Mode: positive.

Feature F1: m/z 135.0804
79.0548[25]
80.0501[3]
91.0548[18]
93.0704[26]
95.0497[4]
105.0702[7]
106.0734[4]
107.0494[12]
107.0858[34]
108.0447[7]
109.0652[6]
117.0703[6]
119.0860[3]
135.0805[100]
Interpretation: Composition C9H11O+; not identified further. (p = 1.00). Retention 3.7 min.
Fragment ions: 79.0548 C6H7+ (loss of C3H4O); 91.0548 C7H7+ (loss of C2H4O); 93.0704 C7H9+ (loss of C2H2O); 95.0497 C6H7O+ (loss of C3H4); 105.0702 C8H9+ (loss of CH2O); 107.0494 C7H7O+ (loss of C2H4); 107.0858 C8H11+ (loss of CO); 109.0652 C7H9O+ (loss of C2H2); 117.0703 C9H9+ (loss of H2O); 135.0805 C9H11O+ precursor

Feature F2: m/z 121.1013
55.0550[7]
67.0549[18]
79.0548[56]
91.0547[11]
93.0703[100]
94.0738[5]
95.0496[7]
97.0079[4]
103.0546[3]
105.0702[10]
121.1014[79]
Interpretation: Composition C9H13+; not identified further. (p = 1.00). Retention 3.7 min.
Fragment ions: 55.0550 C4H7+ (loss of C5H6); 67.0549 C5H7+ (loss of C4H6); 79.0548 C6H7+ (loss of C3H6); 91.0547 C7H7+ (loss of C2H6); 93.0703 C7H9+ (loss of C2H4); 105.0702 C8H9+ (loss of CH4); 121.1014 C9H13+ precursor

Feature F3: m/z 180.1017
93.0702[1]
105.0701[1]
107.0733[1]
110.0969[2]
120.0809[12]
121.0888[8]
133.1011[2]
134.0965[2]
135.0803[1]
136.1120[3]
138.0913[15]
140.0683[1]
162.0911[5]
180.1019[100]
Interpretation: Composition C10H14NO2+; not identified further. May be an in-source fragment. (p = 0.99). Retention 4.2 min.
Fragment ions: 93.0702 C7H9+ (loss of C3H5NO2); 105.0701 C8H9+ (loss of C2H5NO2); 110.0969 C7H12N+ (loss of C3H2O2); 120.0809 C8H10N+ (loss of C2H4O2); 121.0888 C8H11N+•; 134.0965 C9H12N+ (loss of CH2O2); 136.1120 C9H14N+ (loss of CO2); 138.0913 C8H12NO+ (loss of C2H2O); 162.0911 C10H12NO+ (loss of H2O); 180.1019 C10H14NO2+ precursor

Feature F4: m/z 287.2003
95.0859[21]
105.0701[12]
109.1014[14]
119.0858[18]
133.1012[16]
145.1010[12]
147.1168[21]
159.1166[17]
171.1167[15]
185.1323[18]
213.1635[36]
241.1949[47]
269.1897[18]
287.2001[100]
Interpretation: Composition C19H27O2+; not identified further. (p = 1.00). Retention 4.2 min.
Fragment ions: 95.0859 C7H11+; 105.0701 C8H9+; 109.1014 C8H13+; 119.0858 C9H11+; 133.1012 C10H13+; 145.1010 C11H13+; 147.1168 C11H15+; 159.1166 C12H15+; 171.1167 C13H15+; 185.1323 C14H17+; 213.1635 C16H21+ (loss of C3H6O2); 241.1949 C18H25+ (loss of CH2O2); 269.1897 C19H25O+ (loss of H2O); 287.2001 C19H27O2+ precursor

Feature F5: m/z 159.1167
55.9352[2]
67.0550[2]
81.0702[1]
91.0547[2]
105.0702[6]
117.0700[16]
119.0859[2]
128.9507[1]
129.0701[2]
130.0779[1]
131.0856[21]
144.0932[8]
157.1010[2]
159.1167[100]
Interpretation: Composition C12H15+; not identified further. (p = 1.00). Retention 4.5 min.
Fragment ions: 67.0550 C5H7+ (loss of C7H8); 81.0702 C6H9+ (loss of C6H6); 91.0547 C7H7+ (loss of C5H8); 105.0702 C8H9+ (loss of C4H6); 117.0700 C9H9+ (loss of C3H6); 119.0859 C9H11+ (loss of C3H4); 129.0701 C10H9+ (loss of C2H6); 131.0856 C10H11+ (loss of C2H4); 144.0932 C11H12+•; 159.1167 C12H15+ precursor

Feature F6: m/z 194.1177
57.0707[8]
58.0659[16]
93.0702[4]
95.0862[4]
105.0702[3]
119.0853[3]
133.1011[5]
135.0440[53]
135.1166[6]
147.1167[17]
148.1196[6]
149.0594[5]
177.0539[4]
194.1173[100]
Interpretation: Composition C11H16NO2+; not identified further. (p = 0.97). Retention 4.7 min.
Fragment ions: 57.0707 C4H9+; 58.0659 C3H8N+; 93.0702 C7H9+; 95.0862 C7H11+ (loss of C4H5NO2); 105.0702 C8H9+ (loss of C3H7NO2); 119.0853 C9H11+ (loss of C2H5NO2); 133.1011 C10H13+ (loss of CH3NO2); 135.0440 C8H7O2+ (loss of C3H9N); 135.1166 C10H15+ (loss of CHNO2); 149.0594 C9H9O2+ (loss of C2H7N); 194.1173 C11H16NO2+ precursor

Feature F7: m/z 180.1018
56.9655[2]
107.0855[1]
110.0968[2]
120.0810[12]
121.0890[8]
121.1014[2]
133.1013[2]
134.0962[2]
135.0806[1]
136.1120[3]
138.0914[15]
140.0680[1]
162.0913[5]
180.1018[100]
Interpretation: Composition C10H14NO2+; not identified further. (p = 0.99). Retention 4.7 min.
Fragment ions: 107.0855 C8H11+ (loss of C2H3NO2); 110.0968 C7H12N+ (loss of C3H2O2); 120.0810 C8H10N+ (loss of C2H4O2); 121.0890 C8H11N+•; 121.1014 C9H13+ (loss of CHNO2); 134.0962 C9H12N+ (loss of CH2O2); 135.0806 C9H11O+ (loss of CH3NO); 136.1120 C9H14N+ (loss of CO2); 138.0914 C8H12NO+ (loss of C2H2O); 162.0913 C10H12NO+ (loss of H2O); 180.1018 C10H14NO2+ precursor

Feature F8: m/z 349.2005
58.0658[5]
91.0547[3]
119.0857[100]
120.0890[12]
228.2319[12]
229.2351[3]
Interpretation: Composition C20H29O5+; not identified further. Another ion of the same compound would help confirm this. (p = 0.94). Retention 5.0 min.
Fragment ions: 119.0857 C9H11+

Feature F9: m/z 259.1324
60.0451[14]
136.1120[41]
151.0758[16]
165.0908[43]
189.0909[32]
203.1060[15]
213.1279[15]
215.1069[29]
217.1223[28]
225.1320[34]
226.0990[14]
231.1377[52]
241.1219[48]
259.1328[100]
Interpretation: Composition C16H19O3+; not identified further. (p = 1.00). Retention 5.0 min.
Fragment ions: 151.0758 C9H11O2+; 165.0908 C10H13O2+ (loss of C6H6O); 189.0909 C12H13O2+ (loss of C4H6O); 203.1060 C13H15O2+ (loss of C3H4O); 213.1279 C15H17O+ (loss of CH2O2); 215.1069 C14H15O2+ (loss of C2H4O); 217.1223 C14H17O2+ (loss of C2H2O); 226.0990 C15H14O2+•; 231.1377 C15H19O2+ (loss of CO); 241.1219 C16H17O2+ (loss of H2O); 259.1328 C16H19O3+ precursor

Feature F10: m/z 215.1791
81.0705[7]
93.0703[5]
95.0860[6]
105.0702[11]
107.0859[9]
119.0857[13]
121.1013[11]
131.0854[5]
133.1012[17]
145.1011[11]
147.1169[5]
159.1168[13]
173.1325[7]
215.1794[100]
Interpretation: Composition C16H23+; not identified further. May be an in-source fragment. (p = 1.00). Retention 5.1 min.
Fragment ions: 81.0705 C6H9+; 93.0703 C7H9+; 95.0860 C7H11+; 105.0702 C8H9+; 107.0859 C8H11+; 119.0857 C9H11+ (loss of C7H12); 121.1013 C9H13+ (loss of C7H10); 131.0854 C10H11+ (loss of C6H12); 133.1012 C10H13+ (loss of C6H10); 145.1011 C11H13+ (loss of C5H10); 147.1169 C11H15+ (loss of C5H8); 159.1168 C12H15+ (loss of C4H8); 173.1325 C13H17+ (loss of C3H6); 215.1794 C16H23+ precursor

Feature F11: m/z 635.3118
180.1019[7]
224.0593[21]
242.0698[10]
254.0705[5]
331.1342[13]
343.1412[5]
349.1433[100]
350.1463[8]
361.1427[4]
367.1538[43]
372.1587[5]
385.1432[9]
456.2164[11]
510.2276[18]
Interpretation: Unknown. Retention 5.2 min.

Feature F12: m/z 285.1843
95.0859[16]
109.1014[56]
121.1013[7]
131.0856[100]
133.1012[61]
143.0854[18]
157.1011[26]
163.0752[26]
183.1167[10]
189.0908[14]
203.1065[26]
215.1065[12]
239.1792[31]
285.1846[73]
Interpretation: Composition C19H25O2+; not identified further. (p = 1.00). Retention 5.2 min.
Fragment ions: 95.0859 C7H11+; 109.1014 C8H13+; 121.1013 C9H13+; 131.0856 C10H11+; 133.1012 C10H13+; 143.0854 C11H11+; 157.1011 C12H13+; 163.0752 C10H11O2+; 183.1167 C14H15+; 189.0908 C12H13O2+ (loss of C7H12); 203.1065 C13H15O2+ (loss of C6H10); 215.1065 C14H15O2+ (loss of C5H10); 239.1792 C18H23+ (loss of CH2O2); 285.1846 C19H25O2+ precursor

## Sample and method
Organism or sample type: Rattus norvegicus
Acquired on: Q Exactive
Preparation in this study: Feces extracted in 50% methanol with bead homogenization, lyophilized, resuspended in 50% MeOH with sulfadimethoxine. Plasma extracted in 80% methanol. Vanquish UHPLC, Kinetex C18 column, Q Exactive, positive mode.
Study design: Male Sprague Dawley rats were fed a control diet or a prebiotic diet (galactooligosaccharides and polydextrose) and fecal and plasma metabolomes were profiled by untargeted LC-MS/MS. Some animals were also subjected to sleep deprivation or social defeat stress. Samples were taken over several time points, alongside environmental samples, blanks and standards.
Extract: methanol-water methanol-water (1:1)
Strain: Sprague Dawley
Method: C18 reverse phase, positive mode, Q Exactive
Treatment: control diet
Latitude and longitude as deposited: 42.06 N, 87.67 W
Material: feces
Time: time point 2
Study: ONR Primary - Stool and Plasma
